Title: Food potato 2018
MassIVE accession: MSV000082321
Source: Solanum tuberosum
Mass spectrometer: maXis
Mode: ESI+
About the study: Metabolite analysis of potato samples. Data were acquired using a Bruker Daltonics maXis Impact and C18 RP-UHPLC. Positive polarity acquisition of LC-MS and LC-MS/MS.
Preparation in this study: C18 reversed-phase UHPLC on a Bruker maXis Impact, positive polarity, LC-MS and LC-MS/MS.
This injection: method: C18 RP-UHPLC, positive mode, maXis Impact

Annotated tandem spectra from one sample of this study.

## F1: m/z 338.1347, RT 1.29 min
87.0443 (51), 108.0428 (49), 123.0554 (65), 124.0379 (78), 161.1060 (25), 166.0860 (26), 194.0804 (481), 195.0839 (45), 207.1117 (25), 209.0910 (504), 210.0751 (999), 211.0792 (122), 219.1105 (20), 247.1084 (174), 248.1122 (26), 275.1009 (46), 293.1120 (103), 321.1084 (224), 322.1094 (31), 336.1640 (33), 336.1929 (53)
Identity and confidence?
The ion is C15H20N3O6+. Likely class: Carboxylic acids and derivatives.
Peak assignments: m/z 87.0443 C4H7O2+; m/z 108.0428 C6H6NO+; m/z 123.0554 C6H7N2O+; m/z 124.0379 C6H6NO2+; m/z 194.0804 C10H12NO3+ loss of C5H8N2O3; m/z 209.0910 C10H13N2O3+ loss of C5H7NO3; m/z 210.0751 C10H12NO4+ loss of C5H8N2O2; m/z 247.1084 C13H15N2O3+ loss of C2H5NO3; m/z 275.1009 C14H15N2O4+ loss of CH5NO2; m/z 293.1120 C14H17N2O5+ loss of CH3NO; m/z 321.1084 C15H17N2O6+ loss of NH3

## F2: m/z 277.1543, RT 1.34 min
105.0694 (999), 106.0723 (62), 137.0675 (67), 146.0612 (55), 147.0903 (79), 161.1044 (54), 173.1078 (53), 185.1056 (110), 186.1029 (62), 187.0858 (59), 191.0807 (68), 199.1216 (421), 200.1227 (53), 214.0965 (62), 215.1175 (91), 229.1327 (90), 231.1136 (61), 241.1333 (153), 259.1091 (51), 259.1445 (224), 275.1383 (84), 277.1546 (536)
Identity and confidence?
The ion is C15H21N2O3+.
Peak assignments: m/z 105.0694 C8H9+ loss of C7H12N2O3; m/z 173.1078 C11H13N2+ loss of C4H8O3; m/z 185.1056 C12H13N2+ loss of C3H8O3; m/z 187.0858 C11H11N2O+ loss of C4H10O2; m/z 191.0807 C10H11N2O2+ loss of C5H10O; m/z 199.1216 C13H15N2+ loss of C2H6O3; m/z 215.1175 C13H15N2O+ loss of C2H6O2; m/z 229.1327 C14H17N2O+ loss of CH4O2; m/z 231.1136 C13H15N2O2+ loss of C2H6O; m/z 241.1333 C15H17N2O+ loss of 2 H2O; m/z 259.1445 C15H19N2O2+ loss of H2O; m/z 277.1546 precursor

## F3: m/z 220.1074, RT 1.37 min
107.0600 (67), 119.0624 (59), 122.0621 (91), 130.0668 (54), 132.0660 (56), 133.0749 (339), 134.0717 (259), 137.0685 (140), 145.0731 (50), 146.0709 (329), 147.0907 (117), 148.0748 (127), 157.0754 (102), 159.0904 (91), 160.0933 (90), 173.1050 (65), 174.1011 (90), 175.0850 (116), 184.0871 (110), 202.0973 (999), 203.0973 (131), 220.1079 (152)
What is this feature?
Ion C11H14N3O2+, likely [M+H]+ of C11H13N3O2; structure open.
Peak assignments: m/z 107.0600 C6H7N2+ loss of C5H7NO2; m/z 133.0749 C8H9N2+ loss of C3H5NO2; m/z 146.0709 C8H8N3+ loss of C3H6O2; m/z 148.0748 C9H10NO+ loss of C2H4N2O; m/z 157.0754 C10H9N2+ loss of CH5NO2; m/z 159.0904 C10H11N2+ loss of CH3NO2; m/z 174.1011 C10H12N3+ loss of CH2O2; m/z 175.0850 C10H11N2O+ loss of CH3NO; m/z 184.0871 C11H10N3+ loss of 2 H2O; m/z 202.0973 C11H12N3O+ loss of H2O; m/z 220.1079 precursor

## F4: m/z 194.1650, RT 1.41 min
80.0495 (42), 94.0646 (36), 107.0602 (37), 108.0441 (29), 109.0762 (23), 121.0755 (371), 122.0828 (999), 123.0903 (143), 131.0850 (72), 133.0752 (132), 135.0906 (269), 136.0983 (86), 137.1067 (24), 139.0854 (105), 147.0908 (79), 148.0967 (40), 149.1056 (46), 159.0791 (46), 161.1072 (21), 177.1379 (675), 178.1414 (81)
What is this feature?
Ion C11H20N3+, likely [M+H]+ of C11H19N3; structure open.
Peak assignments: m/z 80.0495 C5H6N+ loss of C6H14N2; m/z 121.0755 C7H9N2+ loss of C4H11N; m/z 123.0903 C7H11N2+ loss of C4H9N; m/z 177.1379 C11H17N2+ loss of NH3

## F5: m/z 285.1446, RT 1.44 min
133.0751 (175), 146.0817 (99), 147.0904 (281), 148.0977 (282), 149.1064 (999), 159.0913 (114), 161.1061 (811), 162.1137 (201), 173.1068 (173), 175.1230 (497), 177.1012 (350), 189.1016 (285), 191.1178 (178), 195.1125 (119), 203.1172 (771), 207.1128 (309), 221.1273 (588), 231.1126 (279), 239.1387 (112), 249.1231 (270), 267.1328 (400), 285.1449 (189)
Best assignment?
Ion C13H21N2O5+, likely [M+H]+ of C13H20N2O5; structure open.
Peak assignments: m/z 133.0751 C8H9N2+ loss of C5H12O5; m/z 146.0817 C6H12NO3+ loss of C7H9NO2; m/z 159.0913 C10H11N2+ loss of C3H10O5; m/z 161.1061 C10H13N2+ loss of C3H8O5; m/z 173.1068 C11H13N2+ loss of C2H8O5; m/z 175.1230 C11H15N2+ loss of C2H6O5; m/z 177.1012 C10H13N2O+ loss of C3H8O4; m/z 189.1016 C11H13N2O+ loss of C2H8O4; m/z 191.1178 C11H15N2O+ loss of C2H6O4; m/z 195.1125 C10H15N2O2+ loss of C3H6O3; m/z 203.1172 C12H15N2O+ loss of CH6O4; m/z 207.1128 C11H15N2O2+ loss of C2H6O3; m/z 221.1273 C12H17N2O2+ loss of CH2O2 + H2O; m/z 231.1126 C13H15N2O2+ loss of 3 H2O; m/z 239.1387 C12H19N2O3+ loss of CH2O2; m/z 249.1231 C13H17N2O3+ loss of 2 H2O; m/z 267.1328 C13H19N2O4+ loss of H2O; m/z 285.1449 precursor
